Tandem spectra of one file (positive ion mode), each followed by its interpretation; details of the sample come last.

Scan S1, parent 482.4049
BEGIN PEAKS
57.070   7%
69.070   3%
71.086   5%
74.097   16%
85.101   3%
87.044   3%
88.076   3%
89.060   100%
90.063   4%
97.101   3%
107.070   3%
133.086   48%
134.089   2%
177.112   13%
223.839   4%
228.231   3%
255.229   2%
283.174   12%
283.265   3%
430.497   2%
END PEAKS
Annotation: Likely formula C25H52O7 ([M+NH4]+, ion C25H56NO7+). (p = 0.93). It comes off at 12.8 min.
Peaks: 57.070 C4H9+ | 71.086 C5H11+
Structure candidates for C25H52O7 [M+NH4]+, most likely first: CCCCCCCCCCCCCOCCOCCOCCOCCOCCOCCO: 0.21 | CCCCCCCCCCCC(C)OCCOCCOCCOCCOCCOCCO (in silico): 0.12 | CC(C)CCCCCCCCCCOCCOCCOCCOCCOCCOCCO: 0.03 | other: 0.64

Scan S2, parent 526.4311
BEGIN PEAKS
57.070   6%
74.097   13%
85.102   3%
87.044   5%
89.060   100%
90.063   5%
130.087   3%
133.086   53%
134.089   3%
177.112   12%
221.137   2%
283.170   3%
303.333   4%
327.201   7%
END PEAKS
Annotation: Likely formula C27H56O8 ([M+NH4]+, ion C27H60NO8+). (p = 0.96). It comes off at 12.8 min.
Peaks: 57.070 C4H9+ | 87.044 C4H7O2+
Structure candidates for C27H56O8 [M+NH4]+, most likely first: CCCCCCCCCCCCCOCCOCCOCCOCCOCCOCCOCCO: 0.19 | CCCCCCCCCCCC(C)OCCOCCOCCOCCOCCOCCOCCO (in silico): 0.10 | other: 0.71

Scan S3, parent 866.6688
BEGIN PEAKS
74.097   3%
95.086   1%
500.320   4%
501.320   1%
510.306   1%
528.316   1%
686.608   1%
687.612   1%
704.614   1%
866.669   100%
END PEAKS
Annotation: Likely formula C48H93NO10 ([M+Na]+, ion C48H93NNaO10+). (p = 0.91). It comes off at 12.8 min.
Peaks: 74.097 C4H12N+ | 95.086 C7H11+ | 500.320 C24H47NNaO8+ | 510.306 C25H45NNaO8+ | 528.316 C25H47NNaO9+ | 686.608 C42H81NNaO4+ | 866.669 precursor

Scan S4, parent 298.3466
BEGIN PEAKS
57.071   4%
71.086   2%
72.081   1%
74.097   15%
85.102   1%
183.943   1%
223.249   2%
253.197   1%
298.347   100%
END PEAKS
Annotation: Composition C20H44N+; not identified further. (p = 1.00). It comes off at 12.8 min.
Peaks: 57.071 C4H9+ | 71.086 C5H11+ | 72.081 C4H10N+ | 74.097 C4H12N+ | 85.102 C6H13+ | 298.347 precursor

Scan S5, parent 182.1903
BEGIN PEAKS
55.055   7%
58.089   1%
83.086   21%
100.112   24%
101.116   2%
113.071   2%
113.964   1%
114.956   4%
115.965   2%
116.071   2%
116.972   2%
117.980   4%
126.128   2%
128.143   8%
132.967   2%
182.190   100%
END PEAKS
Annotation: Composition C12H24N+; not identified further. Class: Organonitrogen compounds. (p = 1.00). It comes off at 12.8 min.
Peaks: 55.055 C4H7+ | 83.086 C6H11+ | 100.112 C6H14N+ | 126.128 C8H16N+ | 128.143 C8H18N+ | 182.190 precursor

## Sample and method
Mass spectrometer: Q Exactive HF
Run type: blank
Project: Tuebingen Forest Soil Meta-Metabolome
Repository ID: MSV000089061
